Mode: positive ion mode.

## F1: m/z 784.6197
119.0408:27 146.9812:28 184.0728:999[C5H15NO4P+] 221.1875:28 399.9982:30 643.5527:39
Likely formula C45H86NO7P ([M+H]+, ion C45H87NO7P+). Likely class: Glycerophospholipids.

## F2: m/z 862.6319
69.0613:87 132.9478:100 139.1514:92 184.0731:999[C5H15NO4P+] 227.7901:107 397.7542:93 531.1384:108 638.6342:101 656.8867:107
phosphatidylcholine; PC 42:6; C50H88NO8P; [M+H]+.

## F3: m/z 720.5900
184.0728:999[C5H15NO4P+] 185.0764:274 186.0771:118
Level 3: PC O-32:0 | C40H82NO7P | [M+H]+.

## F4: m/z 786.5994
184.0729:999[C5H15NO4P+] 786.5981:70[C44H85NO8P+ (precursor)]
The ion is C44H85NO8P+. Likely class: Glycerophospholipids.

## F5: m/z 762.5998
184.0728:999[C5H15NO4P+] 762.5960:73[C42H85NO8P+ (precursor)]
Likely formula C42H84NO8P ([M+H]+, ion C42H85NO8P+).

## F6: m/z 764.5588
53.9942:101 64.9560:106 67.9067:130 110.1387:129 150.0280:139 184.0725:999[C5H15NO4P+] 256.2060:158[C18H26N+] 378.2747:257[C19H41NO4P+] 387.2879:962[C25H39O3+]
[M+H]+ of PC O-36:6, C44H78NO7P (rule-based lipid annotation).

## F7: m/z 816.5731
81.0696:30 95.0857:45[C7H11+] 184.0732:103 341.3034:28 577.5150:161[C37H69O4+] 631.5639:999[C41H75O4+] 631.6715:36 746.1070:28
[M+H]+ of PS 38:2, C44H82NO10P (rule-based lipid annotation).

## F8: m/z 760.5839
184.0729:999[C5H15NO4P+] 760.5833:61[C42H83NO8P+ (precursor)]
Likely formula C42H82NO8P ([M+H]+, ion C42H83NO8P+). Likely class: Glycerophospholipids.

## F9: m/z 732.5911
184.0728:999[C5H15NO4P+] 591.5326:82[C38H71O4+] 732.5877:49[C41H83NO7P+ (precursor)]
[M+H]+ of PC O-33:1, C41H82NO7P.

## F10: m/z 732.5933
68.9524:34 86.9477:38 119.1158:39 184.0729:999[C5H15NO4P+] 309.0560:54 311.2564:156[C19H35O3+] 313.2730:58[C19H37O3+] 446.6621:43 535.5049:98[C35H67O3+]
Lipid: PC O-33:1 (C41H82NO7P, [M+H]+).

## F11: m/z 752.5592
57.0699:64[C4H9+] 69.0695:55[C5H9+] 81.0698:62[C6H9+] 109.1005:74[C8H13+] 192.1480:69 305.9925:77 363.2887:999[C23H39O3+] 390.2748:170[C20H41NO4P+] 563.6187:83 611.5386:247[C41H71O3+]
Likely formula C43H78NO7P ([M+H]+, ion C43H79NO7P+). Likely class: Glycerophospholipids.

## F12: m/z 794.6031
184.0729:999[C5H15NO4P+] 653.5486:144 794.6035:52[C46H85NO7P+ (precursor)]
Level 3: PC O-38:5 | C46H84NO7P | [M+H]+. Only the total of carbons and double bonds is known.

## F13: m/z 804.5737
80.1036:44 97.1005:55[C7H13+] 165.0377:53 178.8272:46 184.0726:695 263.1749:52 310.8300:48 446.4661:65 472.2838:51 619.5633:999[C40H75O4+] 746.5952:82 767.2917:52
phosphatidylserine; PS 37:1; C43H82NO10P; [M+H]+. Sum composition; the individual chains are not resolved.

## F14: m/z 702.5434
69.0695:79[C5H9+] 70.0517:78 79.0735:91 101.1164:86 128.8978:87 139.0846:121 192.1066:108 204.1817:105 313.2714:389[C19H37O3+] 339.2888:999[C21H39O3+] 364.2624:123[C25H34NO+] 607.7189:140 689.1325:122
Likely formula C39H76NO7P ([M+H]+, ion C39H77NO7P+). Likely class: Glycerophospholipids.

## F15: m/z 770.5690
184.0729:999[C5H15NO4P+] 629.5487:42[C41H73O4+]
The ion is C43H81NO8P+.

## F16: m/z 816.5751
76.0083:140 184.0729:459 341.3037:283[C21H41O3+] 458.9172:182 631.5612:999[C41H75O4+] 650.9938:197
Level 3: PS 38:2 | C44H82NO10P | [M+H]+.

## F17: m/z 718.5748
184.0728:999[C5H15NO4P+] 577.5148:51[C37H69O4+] 603.5289:33 718.5648:49[C40H81NO7P+ (precursor)]
Lipid: PC O-32:1 (C40H80NO7P, [M+H]+).

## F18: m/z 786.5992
184.0729:999[C5H15NO4P+] 786.5990:58[C44H85NO8P+ (precursor)]
The ion is C44H85NO8P+. Likely class: Glycerophospholipids.

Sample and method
Organism or sample type: Homo sapiens
Acquired on: Thermo Q Exactive Orbitrap
Genotype: THEM6 overexpression
Material: prostate cancer cells
Extract: butanol-methanol 1:1
Strain: CWR22res
Run details: chromatography: Reversed phase; Acquity CSH C18 (100 x 2.1mm, 1.7um); condition: CWR22res_T6_OE
Title: THEM6-mediated lipid remodelling sustains stress resistance in cancer (Part 3)
